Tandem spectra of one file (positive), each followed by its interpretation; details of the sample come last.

{"spectrumId": "F1", "precursorMz": 581.1489, "charge": "1+", "msms": [[127.0354, 732], [145.0287, 437], [145.0481, 384], [177.0547, 1835], [177.0935, 395], [213.1025, 384], [231.0467, 466], [286.0496, 437], [287.0338, 360], [287.0576, 767], [299.0545, 5547, "C16H11O6+"], [300.0553, 1310], [311.0588, 726, "C10H15O11+"], [312.0576, 389], [325.0273, 342], [325.0659, 608], [329.0652, 10000, "C17H13O7+"], [330.0728, 956], [339.0866, 454, "C19H15O6+"], [349.0780, 448], [353.0615, 2815], [354.0681, 1121], [365.0658, 1292], [377.0605, 448], [383.0740, 1687, "C20H15O8+ loss of C6H14O7"], [384.0789, 590], [395.0731, 1528], [413.0860, 2744, "C21H17O9+ loss of C5H12O6"], [431.0969, 1787, "C21H19O10+ loss of C5H10O5"], [432.0982, 614], [449.0319, 460], [449.1069, 9595, "C21H21O11+ loss of C5H8O4"], [450.1128, 2065], [451.1146, 431], [578.2031, 460], [581.1480, 6885, "precursor"]]}
Result: Level 3: C26H28O15 | [M+H]+ | 2''-O-beta-D-Xylopyranosylorientin or isomer | O=c1cc(-c2ccc(O)c(O)c2)oc2c(C3OC(CO)C(O)C(O)C3OC3OCC(O)C(O)C3O)c(O)cc(O)c12. RT 2.1 min.

{"spectrumId": "F2", "precursorMz": 653.1723, "charge": "1+", "msms": [[145.0471, 558], [187.0600, 407, "C8H11O5+"], [332.0520, 2842], [347.0742, 10000, "C17H15O8+"], [348.0764, 1970], [653.1694, 520, "precursor"]]}
Result: The ion is C29H33O17+. Confidence 1.00. RT 3.1 min.

{"spectrumId": "F3", "precursorMz": 259.0956, "charge": "1+", "msms": [[133.0975, 245], [134.9302, 255], [139.1098, 275], [144.0797, 236], [146.9987, 226], [154.0235, 236], [154.1161, 285], [172.0718, 206], [174.0277, 383], [174.0625, 275], [189.0531, 893, "C11H9O3+ loss of C4H6O"], [198.9170, 265], [201.0544, 422, "C12H9O3+ loss of C3H6O"], [205.0484, 422, "C11H9O4+ loss of C4H6"], [213.0523, 432], [217.0228, 442], [218.8747, 245], [219.0609, 206], [219.0990, 275], [223.1305, 216], [224.1342, 334], [226.0379, 216], [227.0678, 991], [228.0235, 795], [229.0474, 2944, "C13H9O4+ loss of C2H6"], [230.1024, 245], [231.0725, 285], [234.9437, 589], [237.0180, 236], [243.0694, 363], [243.1024, 442], [243.3007, 216], [244.0706, 726], [252.9472, 510], [257.1537, 236], [259.0938, 10000, "precursor"]]}
Result: The ion is C15H15O4+. Confidence 0.96. RT 4.1 min.
Ranked candidates for C15H14O4 [M+H]+: Xanthoxyletin, COc1c2c(cc3oc(=O)ccc13)OC(C)(C)C=C2: 26% | 5-Methoxyseselin, COc1cc2c(c3oc(=O)ccc13)C=CC(C)(C)O2: 11% | Alloxanthoxyletin, COc1cc2oc(=O)ccc2c2c1C=CC(C)(C)O2: 5% | other: 58%

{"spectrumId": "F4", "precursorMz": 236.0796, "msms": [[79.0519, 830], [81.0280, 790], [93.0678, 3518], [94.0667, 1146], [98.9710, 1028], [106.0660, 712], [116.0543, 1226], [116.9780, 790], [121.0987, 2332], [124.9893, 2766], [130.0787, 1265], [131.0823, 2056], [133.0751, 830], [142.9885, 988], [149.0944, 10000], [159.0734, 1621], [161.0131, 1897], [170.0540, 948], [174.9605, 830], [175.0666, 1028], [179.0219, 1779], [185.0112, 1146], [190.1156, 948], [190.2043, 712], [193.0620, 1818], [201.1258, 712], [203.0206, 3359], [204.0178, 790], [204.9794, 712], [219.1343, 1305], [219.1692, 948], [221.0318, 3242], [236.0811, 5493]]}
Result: No confident match or formula. RT 3.1 min.

{"spectrumId": "F5", "precursorMz": 415.1958, "charge": "1+", "msms": [[75.0415, 849], [85.0283, 2856, "C4H5O2+"], [93.0683, 4824], [97.0288, 1636, "C5H5O2+"], [99.0427, 1345, "C5H7O2+"], [119.0202, 724], [119.0833, 2649], [121.1001, 8345, "C9H13+"], [122.0718, 828], [122.1099, 891], [127.0381, 745, "C6H7O3+"], [128.0592, 787], [129.0524, 1511], [131.0851, 1324, "C10H11+"], [145.0517, 1677], [145.0951, 745], [149.0950, 10000, "C10H13O+"], [150.0942, 1097], [162.0590, 807], [165.0908, 1387, "C10H13O2+"], [167.1051, 5630, "C10H15O2+"], [168.1095, 787], [173.0529, 766], [189.0711, 911, "C15H9+"], [205.1255, 828], [206.9748, 807], [211.1169, 911, "C8H19O6+"], [283.1512, 1677, "C15H23O5+ loss of C5H8O4"], [293.1395, 2939, "C16H21O5+ loss of C4H10O4"], [294.1078, 994], [311.1500, 9771, "C16H23O6+ loss of C4H8O3"], [312.1533, 2795], [317.1263, 1118], [323.1339, 931, "C13H23O9+ loss of C7H8"], [366.1182, 2546], [405.1126, 807]]}
Result: The ion is C20H31O9+. Confidence 0.99. RT 3.1 min.

{"spectrumId": "F6", "precursorMz": 413.1792, "charge": "1+", "msms": [[83.0478, 2191, "C5H7O+"], [85.0272, 1221, "C4H5O2+"], [97.0624, 1942], [105.0664, 2047], [109.0613, 735], [121.0622, 2729], [125.0593, 4907, "C7H9O2+"], [133.0639, 1155, "C9H9O+"], [143.0694, 7324, "C7H11O3+"], [145.1019, 3767, "C11H13+"], [146.1019, 1037], [151.0768, 1260], [155.0779, 906], [158.0719, 1076], [159.0756, 748], [159.1168, 2336, "C12H15+"], [163.1121, 3110, "C11H15O+"], [169.1027, 761], [173.0939, 5801], [177.1246, 997], [187.1095, 6196], [188.1166, 814], [191.1044, 3623], [205.1217, 5879, "C13H17O2+"], [206.1263, 997], [209.1195, 892], [215.1070, 6431, "C14H15O2+ loss of C6H14O7"], [216.1055, 1641], [233.1157, 7705, "C14H17O3+ loss of C6H12O6"], [234.1218, 1326], [251.1276, 3635, "C14H19O4+ loss of C6H10O5"], [252.1273, 1509], [269.1209, 735, "C10H21O8+ loss of C10H8O"], [395.1667, 2507, "C20H27O8+ loss of H2O"], [411.1549, 1142], [413.1790, 10000, "precursor"]]}
Result: The ion is C20H29O9+. Confidence 1.00. RT 3.5 min.

{"spectrumId": "F7", "precursorMz": 352.1590, "charge": "1+", "msms": [[81.0323, 840, "C5H5O+"], [85.0294, 2418, "C4H5O2+"], [86.0940, 1115], [87.0060, 1578], [97.0308, 1287], [105.0172, 5439, "C3H5O4+"], [109.0277, 1561, "C6H5O2+"], [127.0380, 10000, "C6H7O3+"], [145.0490, 8184, "C6H9O4+"], [159.0268, 2161], [176.0685, 858], [177.0043, 1715, "C5H5O7+ loss of C9H21NO2"], [177.0465, 1698], [177.0879, 1355], [189.0392, 1510, "C7H9O6+ loss of C7H17NO3"], [195.0995, 2727], [219.0139, 1063], [230.0334, 1372], [231.0503, 6279], [237.0294, 995], [249.0592, 8560, "C9H13O8+ loss of C5H13NO"], [250.0676, 1063], [251.0318, 858], [263.0402, 1561], [269.1019, 1287, "C13H17O6+ loss of CH9NO3"], [272.0402, 995], [281.0907, 1235], [284.0913, 1389], [290.0537, 978], [299.1095, 2126, "C14H19O7+ loss of 2 H2O + NH3"], [305.0930, 3191], [328.0613, 1201], [332.0627, 4065], [341.0687, 1080], [347.1080, 1201], [352.1570, 3652, "precursor"]]}
Result: Likely formula C14H22O9 ([M+NH4]+, ion C14H26NO9+). Confidence 0.95. RT 2.1 min.
Ranked candidates for C14H22O9 [M+NH4]+: CC(C)=CCOC1OC(COC(=O)CC(=O)O)C(O)C(O)C1O (in silico): 8% | C=CC(C)(C)OC1OC(COC(=O)CC(=O)O)C(O)C(O)C1O (in silico): 3% | other: 89%

{"spectrumId": "F8", "precursorMz": 311.1482, "charge": "1+", "msms": [[79.0541, 924, "C6H7+"], [85.0263, 817], [93.0693, 2275, "C7H9+"], [97.0276, 578, "C5H5O2+"], [105.0711, 383], [107.0863, 352], [119.0858, 597, "C9H11+ loss of C7H12O6"], [121.1000, 10000, "C9H13+ loss of C7H10O6"], [122.1056, 635], [127.0389, 1270, "C6H7O3+ loss of C10H16O3"], [131.0824, 547], [135.1163, 314], [145.0449, 365], [149.0953, 8970, "C10H13O+ loss of C6H10O5"], [150.0973, 314], [167.1061, 3796, "C10H15O2+ loss of C6H8O4"], [283.1559, 415, "C15H23O5+ loss of CO"], [293.1373, 3281, "C16H21O5+ loss of H2O"], [311.1477, 5181, "precursor"]]}
Result: The ion is C16H23O6+. Confidence 1.00. RT 3.1 min.

{"spectrumId": "F9", "precursorMz": 480.1497, "charge": "1+", "msms": [[105.0687, 371], [135.1149, 412], [140.9607, 341], [145.0476, 532], [149.0939, 652], [157.0944, 361], [175.0399, 572, "C10H7O3+"], [177.1609, 914], [187.1499, 472], [211.1655, 412], [213.1557, 321], [217.0367, 392], [257.0634, 1054, "C11H13O7+"], [273.0435, 321], [285.0588, 1054, "C12H13O8+ loss of C10H13NO3"], [285.1627, 351], [286.0637, 612], [302.0619, 462], [303.0336, 361], [303.0735, 3333], [318.0964, 9810, "C16H16NO6+ loss of C6H10O5"], [319.1008, 2681], [320.1034, 452], [335.1294, 452, "C21H19O4+ loss of CH7NO7"], [339.1254, 432], [391.1328, 341], [400.1120, 492], [418.1243, 432], [435.2187, 371], [439.2233, 432], [452.1325, 331], [454.1005, 371], [464.0418, 361], [478.1469, 331], [478.2218, 331], [480.1497, 10000, "precursor"]]}
Result: The ion is C22H26NO11+. Confidence 0.98. RT 3.3 min.

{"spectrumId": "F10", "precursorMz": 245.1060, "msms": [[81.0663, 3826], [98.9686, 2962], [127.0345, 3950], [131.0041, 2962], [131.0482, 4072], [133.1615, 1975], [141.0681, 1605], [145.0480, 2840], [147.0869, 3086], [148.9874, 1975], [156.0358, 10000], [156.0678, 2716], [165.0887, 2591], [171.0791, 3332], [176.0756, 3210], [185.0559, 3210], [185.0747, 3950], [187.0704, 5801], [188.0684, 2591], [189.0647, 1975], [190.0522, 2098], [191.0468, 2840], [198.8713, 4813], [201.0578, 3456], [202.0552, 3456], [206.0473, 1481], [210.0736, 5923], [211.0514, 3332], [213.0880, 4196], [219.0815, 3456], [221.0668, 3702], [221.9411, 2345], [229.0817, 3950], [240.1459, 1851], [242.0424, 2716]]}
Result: No annotation. RT 3.3 min.

{"spectrumId": "F11", "precursorMz": 415.1946, "charge": "1+", "msms": [[85.0277, 633, "C4H5O2+"], [91.0542, 350], [93.0695, 1764, "C7H9+"], [97.0313, 326], [107.0856, 455, "C8H11+"], [117.0675, 301], [119.0846, 4819, "C9H11+"], [120.0888, 412], [121.1003, 10000, "C9H13+"], [122.0881, 436], [122.1047, 1069], [127.0384, 879, "C6H7O3+"], [129.0500, 541], [131.0842, 418, "C10H11+"], [145.0461, 848], [145.1020, 313], [147.0604, 609], [147.0787, 307], [149.0940, 8628], [150.0983, 1063], [159.0813, 393], [165.0923, 492, "C10H13O2+"], [167.1057, 5317, "C10H15O2+"], [168.1103, 492], [190.1125, 326], [195.0611, 350], [211.1118, 320], [275.1219, 363], [283.1497, 2078], [293.1370, 1881, "C16H21O5+ loss of C4H10O4"], [294.1338, 406], [299.1214, 338], [311.1460, 6792, "C16H23O6+ loss of C4H8O3"], [312.1526, 793], [366.1254, 344], [379.1902, 682]]}
Result: The ion is C20H31O9+. Confidence 0.99. RT 3.1 min.

{"spectrumId": "F12", "precursorMz": 611.1961, "charge": "1+", "msms": [[85.0268, 1884], [129.0534, 1547, "C6H9O3+"], [130.0578, 615], [145.0287, 304], [145.0520, 317], [147.0636, 1058, "C6H11O4+"], [153.0170, 1302, "C7H5O4+"], [177.0543, 1586, "C10H9O3+"], [195.0269, 767, "C9H7O5+"], [207.0638, 489], [213.1264, 317], [263.0496, 628], [271.0562, 621], [301.0666, 515], [303.0860, 10000, "C16H15O6+"], [304.0923, 2056], [341.1321, 357], [343.0790, 482], [345.0927, 820], [351.1355, 324], [363.0409, 304], [369.0908, 859], [413.1418, 337], [431.1313, 654, "C22H23O9+ loss of C6H12O6"], [435.1176, 311], [449.1414, 1382, "C22H25O10+ loss of C6H10O5"], [463.1137, 331], [465.1331, 2015], [466.1361, 383], [609.1778, 602]]}
Result: Tentative: Hesperidin (C28H34O15, [M+H]+), COc1ccc(C2CC(=O)c3c(O)cc(OC4OC(COC5OC(C)C(O)C(O)C5O)C(O)C(O)C4O)cc3O2)cc1O, or a close isomer. The isomer Neohesperidin (COc1ccc(C2CC(=O)c3c(O)cc(OC4OC(CO)C(O)C(O)C4OC4OC(C)C(O)C(O)C4O)cc3O2)cc1O) fits about as well. RT 2.7 min.

{"spectrumId": "F13", "precursorMz": 207.0640, "charge": "1+", "msms": [[91.0537, 766, "C7H7+ loss of C4H4O4"], [119.0483, 1943, "C8H7O+ loss of C3H4O3"], [147.0429, 1901, "C9H7O2+ loss of C2H4O2"], [148.0452, 424], [149.0262, 234], [175.0382, 5293, "C10H7O3+ loss of CH4O"], [176.0176, 164], [176.0410, 476], [179.0684, 342, "C10H11O3+ loss of CO"], [207.0638, 10000, "precursor"]]}
Result: The ion is C11H11O4+. May be an in-source fragment. Confidence 1.00. RT 2.8 min.

{"spectrumId": "F14", "precursorMz": 311.1477, "charge": "1+", "msms": [[79.0529, 427, "C6H7+"], [81.0323, 332], [93.0693, 2893, "C7H9+"], [97.0280, 504, "C5H5O2+"], [105.0697, 393], [107.0854, 360], [109.0260, 476], [119.0849, 1185, "C9H11+ loss of C7H12O6"], [121.0997, 10000, "C9H13+ loss of C7H10O6"], [122.1043, 604], [127.0366, 886], [131.0802, 449], [145.0488, 709, "C6H9O4+ loss of C10H14O2"], [149.0945, 7114, "C10H13O+ loss of C6H10O5"], [150.0975, 753], [167.1051, 2554, "C10H15O2+ loss of C6H8O4"], [168.1104, 360], [191.1064, 410, "C12H15O2+ loss of C4H8O4"], [283.1528, 443, "C15H23O5+ loss of CO"], [293.1375, 2566, "C16H21O5+ loss of H2O"], [302.1423, 316], [311.1467, 4194, "precursor"]]}
Result: The ion is C16H23O6+. Confidence 1.00. RT 3.1 min.

{"spectrumId": "F15", "precursorMz": 653.1713, "charge": "1+", "msms": [[127.0377, 536, "C6H7O3+"], [145.0479, 487, "C6H9O4+"], [332.0519, 1594], [347.0747, 10000, "C17H15O8+"], [348.0786, 2102], [349.0796, 323], [653.1710, 632, "precursor"]]}
Result: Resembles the [M+H]+ spectrum of Spinacetin 3-gentiobioside (COc1cc(-c2oc3cc(O)c(OC)c(O)c3c(=O)c2OC2OC(COC3OC(CO)C(O)C(O)C3O)C(O)C(O)C2O)ccc1O, m/z 671.1818); the precursor differs by -H2O. 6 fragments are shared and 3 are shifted. That gives C29H33O17+. Reads as water lost: an anhydro form, or an in-source dehydration ion of the same compound. The scaffold is a hypothesis. RT 2.9 min.

{"spectrumId": "F16", "precursorMz": 369.1178, "charge": "1+", "msms": [[119.0475, 748, "C8H7O+"], [147.0433, 1520, "C9H7O2+"], [153.0183, 452, "C7H5O4+"], [175.0375, 3560, "C10H7O3+ loss of C7H14O6"], [176.0414, 350], [207.0641, 10000, "C11H11O4+ loss of C6H10O5"], [208.0676, 780], [351.1063, 1310, "C17H19O8+ loss of H2O"], [369.1178, 1947, "precursor"]]}
Result: The ion is C17H21O9+. Confidence 1.00. RT 2.8 min.

{"spectrumId": "F17", "precursorMz": 581.1492, "charge": "1+", "msms": [[165.0914, 463], [177.0534, 4712], [178.0538, 535], [207.0672, 875], [223.1379, 432], [245.0310, 483], [273.1051, 432], [278.0545, 669], [287.0603, 710, "C8H15O11+"], [291.0333, 504], [297.0731, 443], [299.0544, 4507, "C16H11O6+"], [300.0606, 1306], [313.0752, 535, "C10H17O11+"], [317.1168, 936], [325.0285, 504], [329.0654, 10000, "C17H13O7+"], [329.1130, 494], [330.0648, 1573], [335.1320, 587], [337.0938, 545], [339.0884, 1173, "C19H15O6+"], [353.0660, 4136, "C19H13O7+"], [365.0685, 1152], [379.1416, 473], [383.0708, 2242], [395.0766, 1666], [396.0728, 463], [413.0841, 2871, "C21H17O9+ loss of C5H12O6"], [414.0939, 936], [431.0965, 1738, "C21H19O10+ loss of C5H10O5"], [449.1057, 9189, "C21H21O11+ loss of C5H8O4"], [450.1108, 1996], [461.0995, 669], [579.2361, 555], [581.1484, 5308, "precursor"]]}
Result: Tentative: 2''-O-beta-D-Xylopyranosylorientin (C26H28O15, [M+H]+), O=c1cc(-c2ccc(O)c(O)c2)oc2c(C3OC(CO)C(O)C(O)C3OC3OCC(O)C(O)C3O)c(O)cc(O)c12, or a close isomer. RT 2.1 min.

{"spectrumId": "F18", "precursorMz": 274.1426, "charge": "1+", "msms": [[144.0807, 685, "C10H10N+ loss of C6H10O3"], [172.0746, 1198, "C11H10NO+ loss of C5H10O2"], [173.0743, 111], [176.0725, 202], [188.0653, 153], [202.0848, 2971, "C12H12NO2+ loss of C4H8O"], [203.0875, 426], [216.1032, 169, "C13H14NO2+ loss of C3H6O"], [217.0984, 109], [224.1084, 379, "C15H14NO+ loss of CH6O2"], [225.1151, 116], [226.0845, 674, "C14H12NO2+ loss of C2H8O"], [226.1245, 106], [234.9447, 109], [241.1116, 155], [256.1303, 2600], [257.1397, 157], [274.1422, 10000, "precursor"]]}
Result: Likely formula C16H19NO3 ([M+H]+, ion C16H20NO3+). Likely class: Quinolines and derivatives. Confidence 0.92. RT 2.0 min.
Ranked candidates: COc1c(CC2OC2(C)C)c(=O)n(C)c2ccccc12 as [M+H]+: 14% | Edulinine, COc1c(CC(O)C(C)(C)O)c(=O)n(C)c2ccccc12 as [M+H-H2O]+: 11% | Orijanone, COc1c(CC(=O)C(C)C)c(=O)n(C)c2ccccc12 as [M+H]+: 11% | COc1c2c(nc3c(C)cccc13)OC(C(C)(C)O)C2 as [M+H]+ (in silico): 6% | other: 58%

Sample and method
Source: Citrus sinensis
MS platform: maXis 4G
Preparation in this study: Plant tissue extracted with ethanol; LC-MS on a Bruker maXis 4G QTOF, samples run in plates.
Material: Leaf
Hlb disease rating: 3
Strain: Valencia
Genotype: rootstock: Swingle
Title: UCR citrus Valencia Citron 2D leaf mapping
